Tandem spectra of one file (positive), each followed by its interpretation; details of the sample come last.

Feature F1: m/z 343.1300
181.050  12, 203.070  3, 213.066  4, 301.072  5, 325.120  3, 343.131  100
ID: No annotation. Observed at 2.5 min.

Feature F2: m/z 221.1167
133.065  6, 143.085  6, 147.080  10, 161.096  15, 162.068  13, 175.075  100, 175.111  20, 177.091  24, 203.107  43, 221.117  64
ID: Ion formula C13H17O3+; adduct and structure open. Estimated probability 1.00. Observed at 2.3 min.
Fragment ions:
  133.065: C9H9O+ (C4H8O2 lost)
  143.085: C11H11+ (C2H6O3 lost)
  147.080: C10H11O+ (C3H6O2 lost)
  161.096: C11H13O+ (C2H4O2 lost)
  162.068: C10H10O2+•
  175.075: C11H11O2+ (C2H6O lost)
  175.111: C12H15O+ (CH2O2 lost)
  177.091: C11H13O2+ (C2H4O lost)
  203.107: C13H15O2+ (H2O lost)
  221.117: C13H17O3+ (precursor)

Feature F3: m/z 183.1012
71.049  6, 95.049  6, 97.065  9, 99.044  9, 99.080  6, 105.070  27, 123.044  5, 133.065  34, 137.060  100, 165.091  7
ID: Ion formula C10H15O3+; adduct and structure open. Estimated probability 1.00. Observed at 2.3 min.
Fragment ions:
  71.049: C4H7O+
  95.049: C6H7O+ (C4H8O2 lost)
  97.065: C6H9O+ (C4H6O2 lost)
  99.044: C5H7O2+ (C5H8O lost)
  99.080: C6H11O+ (C4H4O2 lost)
  105.070: C8H9+ (C2H6O3 lost)
  123.044: C7H7O2+ (C3H8O lost)
  133.065: C9H9O+ (CH6O2 lost)
  137.060: C8H9O2+ (C2H6O lost)
  165.091: C10H13O2+ (H2O lost)

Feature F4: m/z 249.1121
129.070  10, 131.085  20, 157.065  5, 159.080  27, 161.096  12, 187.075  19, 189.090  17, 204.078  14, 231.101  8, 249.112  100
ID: Ion formula C14H17O4+; adduct and structure open. Estimated probability 0.99. Observed at 2.4 min.
Fragment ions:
  129.070: C10H9+
  131.085: C10H11+
  157.065: C11H9O+ (C3H8O3 lost)
  159.080: C11H11O+ (C3H6O3 lost)
  161.096: C11H13O+ (C3H4O3 lost)
  187.075: C12H11O2+ (C2H6O2 lost)
  204.078: C12H12O3+•
  231.101: C14H15O3+ (H2O lost)
  249.112: C14H17O4+ (precursor)

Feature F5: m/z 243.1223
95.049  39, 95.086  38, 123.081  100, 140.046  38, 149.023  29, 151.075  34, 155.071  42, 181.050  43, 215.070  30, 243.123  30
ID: Ion formula C12H19O5+; adduct and structure open. Estimated probability 0.99. Observed at 2.5 min.
Fragment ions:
  95.049: C6H7O+
  95.086: C7H11+
  123.081: C8H11O+
  140.046: C7H8O3+•
  151.075: C9H11O2+ (C3H8O3 lost)
  155.071: C8H11O3+ (C4H8O2 lost)
  181.050: C9H9O4+ (C3H10O lost)
  243.123: C12H19O5+ (precursor)

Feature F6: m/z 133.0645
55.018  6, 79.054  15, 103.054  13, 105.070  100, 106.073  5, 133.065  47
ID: Ion formula C9H9O+; adduct and structure open. Estimated probability 1.00. Observed at 2.3 min.
Fragment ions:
  55.018: C3H3O+ (C6H6 lost)
  79.054: C6H7+ (C3H2O lost)
  103.054: C8H7+ (CH2O lost)
  105.070: C8H9+ (CO lost)
  133.065: C9H9O+ (precursor)

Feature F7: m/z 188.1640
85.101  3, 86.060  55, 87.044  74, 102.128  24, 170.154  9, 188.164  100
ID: Likely formula C10H21NO2 ([M+H]+, ion C10H22NO2+). Estimated probability 0.99. Observed at 2.3 min.
Fragment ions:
  85.101: C6H13+
  86.060: C4H8NO+
  87.044: C4H7O2+
  102.128: C6H16N+ (C4H6O2 lost)
  170.154: C10H20NO+ (H2O lost)
  188.164: C10H22NO2+ (precursor)
Possible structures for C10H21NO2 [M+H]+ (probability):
  48% 4-(hexylamino)butanoic acid, CCCCCCNCCCC(=O)O
  52% none of these

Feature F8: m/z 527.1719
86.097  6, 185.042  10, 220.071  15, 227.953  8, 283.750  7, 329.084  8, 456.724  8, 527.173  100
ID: Unknown. Observed at 2.4 min.

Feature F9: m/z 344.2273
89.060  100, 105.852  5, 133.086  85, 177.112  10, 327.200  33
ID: C14H30O8, seen as [M+NH4]+; assigned to heptaethylene glycol, OCCOCCOCCOCCOCCOCCOCCO. Estimated probability 0.96. Observed at 2.2 min.
Fragment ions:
  89.060: C4H9O2+ from *CCOCCO
  133.086: C6H13O3+ from *CCOCCOCCO
  177.112: C8H17O4+ from *CCOCCOCCOCCO
  327.200: C14H31O8+ (NH3 lost)
Possible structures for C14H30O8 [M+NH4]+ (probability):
  96% heptaethylene glycol, OCCOCCOCCOCCOCCOCCOCCO
  4% none of these

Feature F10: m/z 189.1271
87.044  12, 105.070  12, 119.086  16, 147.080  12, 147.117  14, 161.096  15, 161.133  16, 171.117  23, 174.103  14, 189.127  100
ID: Ion formula C13H17O+; adduct and structure open. Estimated probability 1.00. Observed at 2.4 min.
Fragment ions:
  105.070: C8H9+ (C5H8O lost)
  119.086: C9H11+ (C4H6O lost)
  147.080: C10H11O+ (C3H6 lost)
  147.117: C11H15+ (C2H2O lost)
  161.096: C11H13O+ (C2H4 lost)
  161.133: C12H17+ (CO lost)
  171.117: C13H15+ (H2O lost)
  174.103: C12H14O+•
  189.127: C13H17O+ (precursor)

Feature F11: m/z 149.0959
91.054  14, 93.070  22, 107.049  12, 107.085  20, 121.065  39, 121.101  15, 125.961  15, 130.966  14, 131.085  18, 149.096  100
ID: Ion formula C10H13O+; adduct and structure open. Estimated probability 1.00. Observed at 2.3 min.
Fragment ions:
  91.054: C7H7+ (C3H6O lost)
  93.070: C7H9+ (C3H4O lost)
  107.049: C7H7O+ (C3H6 lost)
  107.085: C8H11+ (C2H2O lost)
  121.065: C8H9O+ (C2H4 lost)
  121.101: C9H13+ (CO lost)
  131.085: C10H11+ (H2O lost)
  149.096: C10H13O+ (precursor)

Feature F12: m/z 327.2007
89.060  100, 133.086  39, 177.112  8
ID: C14H30O8, seen as [M+H]+; assigned to heptaethylene glycol, OCCOCCOCCOCCOCCOCCOCCO. Class: Organooxygen compounds. Estimated probability 0.97. Observed at 2.2 min.
Fragment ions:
  89.060: C4H9O2+ from *CCOCCO
  133.086: C6H13O3+ from *CCOCCOCCO
  177.112: C8H17O4+ from *CCOCCOCCOCCO
Possible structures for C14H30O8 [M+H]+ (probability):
  97% heptaethylene glycol, OCCOCCOCCOCCOCCOCCOCCO
  3% none of these

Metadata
Sample origin: Homo sapiens
MS platform: Q Exactive
Study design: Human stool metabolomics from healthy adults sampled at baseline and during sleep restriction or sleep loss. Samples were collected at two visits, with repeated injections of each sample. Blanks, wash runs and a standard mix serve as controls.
Sample: extract: ethanol-water (9:1); treatment: baseline (normal sleep); time: visit 2; material: stool; method: C18 reverse phase, positive mode, Q Exactive
Dataset: ONR Primary - Stool
Tags: metabolomics, GNPS, Humans, Sleep
